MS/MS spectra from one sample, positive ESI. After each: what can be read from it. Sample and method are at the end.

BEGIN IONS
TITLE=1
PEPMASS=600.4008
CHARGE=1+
600.409 96 C32H59NO7P+ precursor
561.227 100
487.275 130
479.250 102
461.251 128 C22H40NO7P+•
445.283 100
342.303 215
341.308 261 C24H39N+•
301.141 102 C11H26O7P+
290.949 100
285.079 96
267.317 135
226.220 102
216.131 115
215.967 103
185.076 96
184.073 999
183.124 117
119.090 103
115.050 149
104.106 564
86.098 241
END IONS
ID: Lipid: LPC 24:4 (C32H58NO7P, [M+H]+). The chain is known only by its carbons and double bonds. Retention time: 453 s.

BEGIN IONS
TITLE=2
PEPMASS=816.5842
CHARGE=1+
816.574 219
757.512 321 C43H75NaO7P+ (loss of C3H9N)
725.501 92
642.433 105
546.358 105 C28H53NO7P+
463.214 159
452.527 95
442.201 114
437.204 102
433.967 92
382.268 143
371.969 102
291.050 91
273.192 130
225.285 114
197.198 102
186.079 151
184.074 999
136.091 97
135.006 95 C5H4NaO3+
120.967 92
89.057 95
END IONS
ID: Ion formula C46H84NNaO7P+; adduct and structure open. Likely class: Glycerophospholipids. Another ion of the same compound would help confirm this. Estimated probability 0.93. Retention time: 483 s.

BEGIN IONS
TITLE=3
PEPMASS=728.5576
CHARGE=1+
589.559 67 C39H73O3+ (loss of C2H6NO4P)
587.541 102 C39H71O3+ (loss of C2H8NO4P)
464.308 69
393.299 130
392.294 273
390.276 143 C20H41NO4P+
340.293 154
339.289 519 C21H39O3+
338.273 283
337.273 920 C21H37O3+
308.298 92
307.302 121
305.282 86 C21H37O+
184.074 999
162.808 59
146.850 61
139.111 77 C9H15O+
135.121 136
123.117 102 C9H15+
121.103 77
105.956 68
79.054 60 C6H7+
END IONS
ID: Ion formula C41H79NO7P+; adduct and structure open. Likely class: Glycerophospholipids. Estimated probability 1.00. Retention time: 492 s.

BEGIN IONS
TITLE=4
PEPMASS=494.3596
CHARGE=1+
478.339 91
376.314 102
365.309 103
364.334 84
353.335 106
348.252 86
341.360 91
340.356 305 C22H46NO+ (loss of C3H7O5P)
324.356 156
323.352 481
322.348 999 C22H44N+ (loss of C3H9O6P)
313.279 91
307.152 124
305.197 100
270.335 92
235.148 92 C18H19+
204.978 89
195.124 86
184.076 86
167.044 100
155.010 181 C3H8O5P+
104.104 91
END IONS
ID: Ion formula C25H53NO6P+; adduct and structure open. Estimated probability 0.94. Retention time: 496 s.

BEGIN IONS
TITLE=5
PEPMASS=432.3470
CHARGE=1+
324.142 103
311.298 103
307.128 107
295.913 92
265.076 105
193.013 109
190.997 88
184.887 90
184.075 96
180.062 90
176.115 85
169.028 115
167.064 113
166.049 999 C8H8NO3+
165.099 113
151.076 119 C9H11O2+
141.073 103
140.068 105
138.056 248 C7H8NO2+
129.065 87
113.002 119
87.043 85 C4H7O2+
END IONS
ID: Ion formula C27H46NO3+; adduct and structure open. Estimated probability 0.97. Retention time: 564 s.

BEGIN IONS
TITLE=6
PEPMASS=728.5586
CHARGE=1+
728.565 89 C41H79NO7P+ precursor
667.492 161 C38H70NO6P+•
666.473 148
589.549 119
587.540 156 C39H71O3+ (loss of C2H8NO4P)
543.490 114
542.482 102
460.281 83 C23H43NO6P+
392.292 193
390.287 112
340.292 266
339.289 233 C21H39O3+
338.277 347
337.309 126 C22H41O2+
337.273 999 C21H37O3+
301.010 76
227.954 101
184.077 110
158.970 80
137.128 111
135.118 123
93.071 74
END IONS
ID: Ion formula C41H79NO7P+; adduct and structure open. Likely class: Glycerophospholipids. Estimated probability 0.99. Retention time: 790 s.

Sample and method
Source: Homo sapiens
MS platform: maXis
Run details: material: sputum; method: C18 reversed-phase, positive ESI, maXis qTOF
Title: Cross Sectional CF Sputum Samples
Repository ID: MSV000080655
